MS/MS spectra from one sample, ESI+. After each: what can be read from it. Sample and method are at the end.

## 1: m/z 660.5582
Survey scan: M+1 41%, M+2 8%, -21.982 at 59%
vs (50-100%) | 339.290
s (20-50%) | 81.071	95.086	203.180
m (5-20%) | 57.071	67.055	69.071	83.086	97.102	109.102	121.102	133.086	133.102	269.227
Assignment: C41H74NO5+; most likely C41H70O5 as [M+NH4]+. No structure assigned. Class: Glycerolipids. (p = 0.97). RT 11.9 min. CE 27.5.
Peaks:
  339.290: C21H39O3+
  269.227: C20H29+
  203.180: C15H23+
  133.102: C10H13+
  109.102: C8H13+
  97.102: C7H13+
  95.086: C7H11+
  83.086: C6H11+
  81.071: C6H9+
  69.071: C5H9+
  67.055: C5H7+
  57.071: C4H9+

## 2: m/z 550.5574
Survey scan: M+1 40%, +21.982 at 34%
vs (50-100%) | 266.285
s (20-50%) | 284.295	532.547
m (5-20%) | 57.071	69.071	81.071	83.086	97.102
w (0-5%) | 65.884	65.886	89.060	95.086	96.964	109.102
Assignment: The ion is C36H72NO2+. (p = 0.98). RT 12.5 min. CE 27.5.
Peaks:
  532.547: C36H70NO+ (loss of H2O)
  284.295: C18H38NO+
  266.285: C18H36N+
  97.102: C7H13+
  95.086: C7H11+
  83.086: C6H11+
  81.071: C6H9+
  69.071: C5H9+
  57.071: C4H9+

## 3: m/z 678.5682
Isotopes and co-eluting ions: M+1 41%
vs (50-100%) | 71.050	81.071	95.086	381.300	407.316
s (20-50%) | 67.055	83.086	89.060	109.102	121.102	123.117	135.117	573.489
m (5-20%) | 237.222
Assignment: C41H76NO6+; most likely C41H72O6 as [M+NH4]+. No structure assigned. Class: Glycerolipids. (p = 0.97). RT 12.8 min. CE 27.5.
Peaks:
  573.489: C37H65O4+ (loss of C4H11NO2)
  407.316: C25H43O4+
  237.222: C16H29O+
  109.102: C8H13+
  95.086: C7H11+
  83.086: C6H11+
  81.071: C6H9+
  71.050: C4H7O+
  67.055: C5H7+

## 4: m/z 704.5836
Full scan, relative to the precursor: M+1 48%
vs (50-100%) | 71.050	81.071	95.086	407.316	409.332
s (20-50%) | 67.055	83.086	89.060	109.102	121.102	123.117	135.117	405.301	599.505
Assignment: C43H78NO6+; most likely C43H74O6 as [M+NH4]+. No structure assigned. Class: Glycerolipids. (p = 0.98). RT 13.0 min. CE 27.5.
Peaks:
  599.505: C39H67O4+ (loss of C4H11NO2)
  409.332: C25H45O4+
  407.316: C25H43O4+
  405.301: C25H41O4+
  109.102: C8H13+
  95.086: C7H11+
  83.086: C6H11+
  81.071: C6H9+
  71.050: C4H7O+
  67.055: C5H7+

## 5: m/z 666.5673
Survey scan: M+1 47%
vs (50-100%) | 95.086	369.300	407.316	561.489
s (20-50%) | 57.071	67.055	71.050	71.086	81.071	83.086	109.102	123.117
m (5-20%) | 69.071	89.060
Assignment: C40H76NO6+; most likely C40H72O6 as [M+NH4]+. No structure assigned. (p = 0.97). RT 13.5 min. CE 27.5.
Peaks:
  561.489: C36H65O4+ (loss of C4H11NO2)
  407.316: C25H43O4+
  109.102: C8H13+
  95.086: C7H11+
  83.086: C6H11+
  81.071: C6H9+
  71.086: C5H11+
  71.050: C4H7O+
  69.071: C5H9+
  67.055: C5H7+
  57.071: C4H9+

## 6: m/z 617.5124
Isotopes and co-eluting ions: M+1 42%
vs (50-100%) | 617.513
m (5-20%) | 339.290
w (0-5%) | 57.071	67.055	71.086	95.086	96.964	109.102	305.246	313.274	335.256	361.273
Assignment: The ion is C37H70NaO5+. Class: Glycerolipids. (p = 1.00). RT 13.6 min. CE 27.5.
Peaks:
  617.513: precursor
  361.273: C21H38NaO3+
  339.290: C19H40NaO3+
  305.246: C18H34NaO2+
  109.102: C8H13+
  95.086: C7H11+
  71.086: C5H11+
  67.055: C5H7+
  57.071: C4H9+

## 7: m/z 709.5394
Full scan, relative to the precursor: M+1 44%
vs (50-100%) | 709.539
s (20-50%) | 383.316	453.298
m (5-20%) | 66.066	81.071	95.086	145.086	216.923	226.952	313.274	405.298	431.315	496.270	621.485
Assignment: Tentative composition C43H74NaO6+. RT 13.8 min. CE 27.5.
Peaks:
  709.539: precursor
  453.298: C27H42NaO4+
  431.315: C25H44NaO4+
  145.086: C7H13O3+
  95.086: C7H11+
  81.071: C6H9+

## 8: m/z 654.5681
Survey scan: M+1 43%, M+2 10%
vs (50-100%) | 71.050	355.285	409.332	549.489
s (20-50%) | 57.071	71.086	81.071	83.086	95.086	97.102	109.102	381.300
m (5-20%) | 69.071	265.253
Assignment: C39H76NO6+; most likely C39H72O6 as [M+NH4]+. No structure assigned. Class: Glycerolipids. (p = 0.99). RT 13.9 min. CE 27.5.
Peaks:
  549.489: C35H65O4+ (loss of C4H11NO2)
  409.332: C25H45O4+
  109.102: C8H13+
  97.102: C7H13+
  95.086: C7H11+
  83.086: C6H11+
  81.071: C6H9+
  71.086: C5H11+
  71.050: C4H7O+
  69.071: C5H9+
  57.071: C4H9+

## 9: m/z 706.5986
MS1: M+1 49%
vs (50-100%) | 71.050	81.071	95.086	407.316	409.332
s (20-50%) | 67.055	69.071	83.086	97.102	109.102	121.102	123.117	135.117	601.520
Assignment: C43H80NO6+; most likely C43H76O6 as [M+NH4]+. No structure assigned. Class: Glycerolipids. (p = 0.94). RT 14.1 min. CE 27.5.
Peaks:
  601.520: C39H69O4+ (loss of C4H11NO2)
  409.332: C25H45O4+
  407.316: C25H43O4+
  109.102: C8H13+
  97.102: C7H13+
  95.086: C7H11+
  83.086: C6H11+
  81.071: C6H9+
  71.050: C4H7O+
  69.071: C5H9+
  67.055: C5H7+

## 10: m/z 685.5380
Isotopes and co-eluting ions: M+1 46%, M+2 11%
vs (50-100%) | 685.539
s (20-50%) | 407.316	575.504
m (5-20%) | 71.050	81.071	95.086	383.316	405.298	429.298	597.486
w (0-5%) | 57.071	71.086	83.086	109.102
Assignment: C41H74NaO6+; most likely C41H74O6 as [M+Na]+. No structure assigned. Class: Glycerolipids. (p = 0.96). RT 14.3 min. CE 27.5.
Peaks:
  685.539: precursor
  429.298: C25H42NaO4+
  405.298: C23H42NaO4+
  383.316: C21H44NaO4+
  109.102: C8H13+
  95.086: C7H11+
  83.086: C6H11+
  81.071: C6H9+
  71.086: C5H11+
  71.050: C4H7O+
  57.071: C4H9+

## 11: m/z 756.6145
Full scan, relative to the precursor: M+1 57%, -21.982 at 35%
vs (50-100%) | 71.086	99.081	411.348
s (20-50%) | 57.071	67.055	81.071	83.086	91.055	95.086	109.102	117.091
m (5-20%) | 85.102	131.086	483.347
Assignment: [M+NH4]+ of TG 44:6, C47H78O6 (rule-based lipid annotation). Only the total of carbons and double bonds is known. RT 14.5 min. CE 27.5.
Peaks:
  411.348: C25H47O4+
  131.086: C10H11+
  117.091: C6H13O2+
  109.102: C8H13+
  99.081: C6H11O+
  95.086: C7H11+
  91.055: C7H7+
  85.102: C6H13+
  83.086: C6H11+
  81.071: C6H9+
  71.086: C5H11+
  67.055: C5H7+
  57.071: C4H9+

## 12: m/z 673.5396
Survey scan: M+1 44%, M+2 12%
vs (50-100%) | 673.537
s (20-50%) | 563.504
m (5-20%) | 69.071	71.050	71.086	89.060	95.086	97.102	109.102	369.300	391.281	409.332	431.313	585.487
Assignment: C40H74NaO6+; most likely C40H74O6 as [M+Na]+. No structure assigned. Class: Glycerolipids. (p = 0.96). RT 14.6 min. CE 27.5.
Peaks:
  673.537: precursor
  585.487: C36H66NaO4+ (loss of C4H8O2)
  563.504: C34H68NaO4+ (loss of C6H6O2)
  369.300: C20H42NaO4+
  109.102: C8H13+
  97.102: C7H13+
  95.086: C7H11+
  71.086: C5H11+
  71.050: C4H7O+
  69.071: C5H9+

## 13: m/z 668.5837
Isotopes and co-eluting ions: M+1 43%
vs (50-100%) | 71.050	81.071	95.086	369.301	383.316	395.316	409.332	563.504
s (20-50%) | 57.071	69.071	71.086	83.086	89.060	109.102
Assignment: The ion is C40H78NO6+. (p = 0.98). RT 14.8 min. CE 27.5.
Peaks:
  563.504: C36H67O4+ (loss of C4H11NO2)
  409.332: C25H45O4+
  395.316: C24H43O4+
  369.301: C22H41O4+
  109.102: C8H13+
  95.086: C7H11+
  83.086: C6H11+
  81.071: C6H9+
  71.086: C5H11+
  71.050: C4H7O+
  69.071: C5H9+
  57.071: C4H9+

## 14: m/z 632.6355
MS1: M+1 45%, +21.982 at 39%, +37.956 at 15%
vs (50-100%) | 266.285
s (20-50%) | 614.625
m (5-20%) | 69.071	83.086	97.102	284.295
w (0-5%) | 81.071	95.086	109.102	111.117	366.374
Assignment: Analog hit: Cer 42:1;O2 | [M+H]+ | delta -18.0106 | -H2O. That gives C42H82NO2+. The formula is firmer than the structure. RT 14.9 min. CE 27.5.
Peaks:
  614.625: C42H80NO+ (loss of H2O)
  366.374: C24H48NO+
  284.295: C18H38NO+
  266.285: C18H36N+
  111.117: C8H15+
  109.102: C8H13+
  97.102: C7H13+
  95.086: C7H11+

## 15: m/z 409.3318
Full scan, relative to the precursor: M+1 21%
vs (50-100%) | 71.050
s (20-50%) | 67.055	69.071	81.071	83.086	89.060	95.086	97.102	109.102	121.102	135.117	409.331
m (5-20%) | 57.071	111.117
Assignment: The ion is C25H45O4+. Possibly formed in the source. (p = 0.98). RT 15.3 min. CE 27.5.
Peaks:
  409.331: precursor
  111.117: C8H15+
  109.102: C8H13+
  97.102: C7H13+
  95.086: C7H11+
  83.086: C6H11+
  81.071: C6H9+
  71.050: C4H7O+
  69.071: C5H9+
  67.055: C5H7+
  57.071: C4H9+

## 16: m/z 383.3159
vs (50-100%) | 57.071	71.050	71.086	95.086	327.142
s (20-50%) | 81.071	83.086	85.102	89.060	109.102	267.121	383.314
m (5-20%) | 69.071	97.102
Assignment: The ion is C23H43O4+. Class: Glycerolipids. Possibly formed in the source. (p = 1.00). RT 15.4 min. CE 27.5.
Peaks:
  383.314: precursor
  109.102: C8H13+
  97.102: C7H13+
  95.086: C7H11+
  85.102: C6H13+
  83.086: C6H11+
  81.071: C6H9+
  71.086: C5H11+
  71.050: C4H7O+
  69.071: C5H9+
  57.071: C4H9+

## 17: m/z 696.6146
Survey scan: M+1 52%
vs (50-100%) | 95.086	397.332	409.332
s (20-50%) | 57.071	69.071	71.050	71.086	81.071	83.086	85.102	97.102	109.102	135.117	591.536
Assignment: Tentative composition C42H82NO6+. RT 15.6 min. CE 27.5.
Peaks:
  591.536: C38H71O4+ (loss of C4H11NO2)
  409.332: C25H45O4+
  109.102: C8H13+
  97.102: C7H13+
  95.086: C7H11+
  85.102: C6H13+
  83.086: C6H11+
  81.071: C6H9+
  71.086: C5H11+
  71.050: C4H7O+
  69.071: C5H9+
  57.071: C4H9+

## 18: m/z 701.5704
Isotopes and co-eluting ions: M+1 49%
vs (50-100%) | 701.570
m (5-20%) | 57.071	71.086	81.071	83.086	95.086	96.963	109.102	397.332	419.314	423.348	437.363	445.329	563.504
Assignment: Tentative composition C42H78NaO6+. RT 15.8 min. CE 27.5.
Peaks:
  701.570: precursor
  563.504: C34H68NaO4+ (loss of C8H10O2)
  419.314: C24H44NaO4+
  397.332: C22H46NaO4+
  109.102: C8H13+
  95.086: C7H11+
  83.086: C6H11+
  81.071: C6H9+
  71.086: C5H11+
  57.071: C4H9+

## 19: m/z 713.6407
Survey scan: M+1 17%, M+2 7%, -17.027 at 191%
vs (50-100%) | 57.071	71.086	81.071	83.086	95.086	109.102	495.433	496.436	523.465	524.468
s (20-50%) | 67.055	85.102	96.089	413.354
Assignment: The ion is C42H85N2O6+. This ion alone may not settle the call. (p = 0.95). RT 16.1 min. CE 27.5.
Peaks:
  109.102: C8H13+
  95.086: C7H11+
  85.102: C6H13+
  83.086: C6H11+
  81.071: C6H9+
  71.086: C5H11+
  67.055: C5H7+
  57.071: C4H9+

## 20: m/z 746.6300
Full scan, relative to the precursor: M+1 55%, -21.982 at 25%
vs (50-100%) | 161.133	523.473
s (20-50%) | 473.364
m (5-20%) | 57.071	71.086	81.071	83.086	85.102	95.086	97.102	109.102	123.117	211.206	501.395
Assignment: C46H84NO6+; most likely C46H80O6 as [M+NH4]+. No structure assigned. Class: Glycerolipids. (p = 0.90). RT 16.3 min. CE 27.5.
Peaks:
  523.473: C33H63O4+
  501.395: C32H53O4+
  473.364: C30H49O4+
  211.206: C14H27O+
  161.133: C12H17+
  109.102: C8H13+
  97.102: C7H13+
  95.086: C7H11+
  85.102: C6H13+
  83.086: C6H11+
  81.071: C6H9+
  71.086: C5H11+
  57.071: C4H9+
Ranked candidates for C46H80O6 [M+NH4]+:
  0.15 CCCCCCCCCCCCCCCC(=O)OCC(COC(=O)CCCCCCCCCCCCC)OC(=O)C(C)c1ccc(CC(C)C)cc1 (in silico)
  0.04 CCCCCCCCCCCCCCCC(=O)OCC(COC(=O)C(C)c1ccc(CC(C)C)cc1)OC(=O)CCCCCCCCCCCCC (in silico)
  0.81 none of these

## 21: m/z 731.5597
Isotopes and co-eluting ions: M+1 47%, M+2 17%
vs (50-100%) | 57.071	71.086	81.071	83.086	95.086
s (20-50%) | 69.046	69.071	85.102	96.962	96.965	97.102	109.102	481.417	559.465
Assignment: Tentative composition C43H80KO6+. RT 16.7 min. CE 27.5.
Peaks:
  109.102: C8H13+
  97.102: C7H13+
  95.086: C7H11+
  85.102: C6H13+
  83.086: C6H11+
  81.071: C6H9+
  71.086: C5H11+
  69.071: C5H9+
  57.071: C4H9+

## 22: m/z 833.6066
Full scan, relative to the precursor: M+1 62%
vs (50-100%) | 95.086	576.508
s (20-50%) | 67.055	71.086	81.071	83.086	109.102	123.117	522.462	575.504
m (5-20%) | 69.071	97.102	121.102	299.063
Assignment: Tentative composition C51H86KO6+. RT 16.8 min. CE 27.5.
Peaks:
  576.508: C39H69K+•
  109.102: C8H13+
  97.102: C7H13+
  95.086: C7H11+
  83.086: C6H11+
  81.071: C6H9+
  71.086: C5H11+
  69.071: C5H9+
  67.055: C5H7+

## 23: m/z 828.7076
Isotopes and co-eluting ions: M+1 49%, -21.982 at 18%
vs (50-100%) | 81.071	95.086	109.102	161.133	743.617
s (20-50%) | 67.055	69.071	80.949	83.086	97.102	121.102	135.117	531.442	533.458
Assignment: The ion is C52H94NO6+. Class: Glycerolipids. (p = 0.97). RT 17.2 min. CE 27.5.
Peaks:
  533.458: C34H61O4+
  531.442: C34H59O4+
  161.133: C12H17+
  109.102: C8H13+
  97.102: C7H13+
  95.086: C7H11+
  83.086: C6H11+
  81.071: C6H9+
  69.071: C5H9+
  67.055: C5H7+

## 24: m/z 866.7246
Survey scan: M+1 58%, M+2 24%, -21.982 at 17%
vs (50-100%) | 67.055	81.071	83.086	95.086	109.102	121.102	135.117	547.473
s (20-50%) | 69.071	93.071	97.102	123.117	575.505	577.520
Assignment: C55H96NO6+; most likely C55H92O6 as [M+NH4]+. No structure assigned. Class: Glycerolipids. (p = 0.95). RT 17.4 min. CE 27.5.
Peaks:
  577.520: C37H69O4+
  575.505: C37H67O4+
  547.473: C35H63O4+
  109.102: C8H13+
  97.102: C7H13+
  95.086: C7H11+
  93.071: C7H9+
  83.086: C6H11+
  81.071: C6H9+
  69.071: C5H9+
  67.055: C5H7+

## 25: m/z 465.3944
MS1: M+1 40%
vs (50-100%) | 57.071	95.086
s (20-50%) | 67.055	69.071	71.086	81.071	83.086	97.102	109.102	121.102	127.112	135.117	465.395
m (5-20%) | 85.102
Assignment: The ion is C29H53O4+. Possibly formed in the source. (p = 0.96). RT 17.4 min. CE 27.5.
Peaks:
  465.395: precursor
  127.112: C8H15O+
  109.102: C8H13+
  97.102: C7H13+
  95.086: C7H11+
  85.102: C6H13+
  83.086: C6H11+
  81.071: C6H9+
  71.086: C5H11+
  69.071: C5H9+
  67.055: C5H7+
  57.071: C4H9+

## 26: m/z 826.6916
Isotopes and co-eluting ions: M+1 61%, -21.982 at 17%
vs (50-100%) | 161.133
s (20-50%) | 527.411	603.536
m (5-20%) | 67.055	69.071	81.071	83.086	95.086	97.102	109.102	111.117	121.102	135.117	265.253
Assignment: The ion is C50H93NNaO6+. This ion alone may not settle the call. (p = 0.92). RT 17.4 min. CE 27.5.
Peaks:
  527.411: C32H56NaO4+
  265.253: C18H33O+
  161.133: C12H17+
  111.117: C8H15+
  109.102: C8H13+
  97.102: C7H13+
  95.086: C7H11+
  83.086: C6H11+
  81.071: C6H9+
  69.071: C5H9+
  67.055: C5H7+

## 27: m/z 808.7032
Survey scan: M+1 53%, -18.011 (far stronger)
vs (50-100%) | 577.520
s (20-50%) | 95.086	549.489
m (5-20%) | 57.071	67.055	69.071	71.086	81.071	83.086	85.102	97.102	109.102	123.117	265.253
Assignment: The ion is C49H94NO7+. This ion alone may not settle the call. (p = 0.97). RT 17.5 min. CE 27.5.
Peaks:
  577.520: C37H69O4+
  549.489: C35H65O4+
  265.253: C18H33O+
  109.102: C8H13+
  97.102: C7H13+
  95.086: C7H11+
  85.102: C6H13+
  83.086: C6H11+
  81.071: C6H9+
  71.086: C5H11+
  69.071: C5H9+
  67.055: C5H7+
  57.071: C4H9+

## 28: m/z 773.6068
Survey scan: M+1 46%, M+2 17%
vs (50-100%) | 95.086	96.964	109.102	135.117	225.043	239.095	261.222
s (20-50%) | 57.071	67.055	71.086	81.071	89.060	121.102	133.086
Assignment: Tentative composition C46H86KO6+. RT 17.9 min. CE 27.5.
Peaks:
  261.222: C18H29O+
  109.102: C8H13+
  95.086: C7H11+
  81.071: C6H9+
  71.086: C5H11+
  67.055: C5H7+
  57.071: C4H9+

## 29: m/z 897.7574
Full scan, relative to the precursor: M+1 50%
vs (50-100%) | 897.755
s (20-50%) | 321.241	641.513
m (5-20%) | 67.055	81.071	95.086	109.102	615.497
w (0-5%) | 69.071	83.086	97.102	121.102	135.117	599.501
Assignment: Tentative composition C55H102NaO7+. RT 18.1 min. CE 27.5.
Peaks:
  897.755: precursor
  641.513: C39H70NaO5+
  615.497: C37H68NaO5+
  321.241: C18H34NaO3+
  109.102: C8H13+
  97.102: C7H13+
  95.086: C7H11+
  83.086: C6H11+
  81.071: C6H9+
  69.071: C5H9+
  67.055: C5H7+

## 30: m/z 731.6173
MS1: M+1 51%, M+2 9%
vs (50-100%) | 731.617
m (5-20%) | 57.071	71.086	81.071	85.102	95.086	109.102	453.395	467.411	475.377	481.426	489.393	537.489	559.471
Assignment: C44H84NaO6+; most likely C44H84O6 as [M+Na]+. No structure assigned. Class: Glycerolipids. (p = 0.94). RT 18.1 min. CE 27.5.
Peaks:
  731.617: precursor
  559.471: C34H64NaO4+ (loss of C10H20O2)
  489.393: C29H54NaO4+
  475.377: C28H52NaO4+
  109.102: C8H13+
  95.086: C7H11+
  85.102: C6H13+
  81.071: C6H9+
  71.086: C5H11+
  57.071: C4H9+

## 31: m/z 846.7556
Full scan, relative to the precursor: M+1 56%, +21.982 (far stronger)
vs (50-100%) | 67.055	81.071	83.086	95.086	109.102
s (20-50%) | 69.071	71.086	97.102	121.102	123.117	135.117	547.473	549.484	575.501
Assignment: C53H100NO6+; most likely C53H96O6 as [M+NH4]+. No structure assigned. Class: Glycerolipids. (p = 0.94). RT 18.2 min. CE 27.5.
Peaks:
  109.102: C8H13+
  97.102: C7H13+
  95.086: C7H11+
  83.086: C6H11+
  81.071: C6H9+
  71.086: C5H11+
  69.071: C5H9+
  67.055: C5H7+

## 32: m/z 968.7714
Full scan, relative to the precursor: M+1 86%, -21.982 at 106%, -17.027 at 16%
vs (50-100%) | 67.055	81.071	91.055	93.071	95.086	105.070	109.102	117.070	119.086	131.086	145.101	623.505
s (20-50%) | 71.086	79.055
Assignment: The ion is C63H102NO6+. Class: Glycerolipids. (p = 1.00). RT 18.2 min. CE 27.5.
Peaks:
  623.505: C41H67O4+
  145.101: C11H13+
  131.086: C10H11+
  119.086: C9H11+
  117.070: C9H9+
  109.102: C8H13+
  105.070: C8H9+
  95.086: C7H11+
  93.071: C7H9+
  91.055: C7H7+
  81.071: C6H9+
  79.055: C6H7+
  71.086: C5H11+
  67.055: C5H7+

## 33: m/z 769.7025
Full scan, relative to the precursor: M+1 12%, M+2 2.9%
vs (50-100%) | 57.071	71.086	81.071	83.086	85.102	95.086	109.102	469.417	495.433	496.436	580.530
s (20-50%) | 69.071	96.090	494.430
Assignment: The ion is C46H93N2O6+. This ion alone may not settle the call. (p = 0.95). RT 18.5 min. CE 27.5.
Peaks:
  109.102: C8H13+
  95.086: C7H11+
  85.102: C6H13+
  83.086: C6H11+
  81.071: C6H9+
  71.086: C5H11+
  69.071: C5H9+
  57.071: C4H9+

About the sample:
Organism: Homo sapiens
Acquired on: Thermo Q Exactive Orbitrap
Study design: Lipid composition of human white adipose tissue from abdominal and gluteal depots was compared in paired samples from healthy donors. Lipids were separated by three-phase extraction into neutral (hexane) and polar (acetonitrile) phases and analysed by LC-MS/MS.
Clinical group: healthy
Material: adipose tissue
Extract: hexane phase (neutral lipids)
Sample metadata: chromatography: Reversed phase; Thermo Accucore C18 (150 x 2.1mm,2.6um); sample source: Abdominal WAT
Data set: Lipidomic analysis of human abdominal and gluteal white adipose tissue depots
